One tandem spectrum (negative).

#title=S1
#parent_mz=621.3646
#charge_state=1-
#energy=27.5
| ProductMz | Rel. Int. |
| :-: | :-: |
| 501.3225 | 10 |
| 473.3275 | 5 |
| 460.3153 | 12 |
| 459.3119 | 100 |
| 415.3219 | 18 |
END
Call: Ion C34H53O10-, likely [M-H]- of C34H54O10; structure open.
Fragment ions: 501.3225 C30H45O6-; 473.3275 C29H45O5-; 459.3119 C28H43O5-; 415.3219 C27H43O3-

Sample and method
Study organism: Callistemon rigidus
Acquired on: Q Exactive
Data set: Reference metabolome of Callistemon rigidus, several tissues, redundant spectra removed
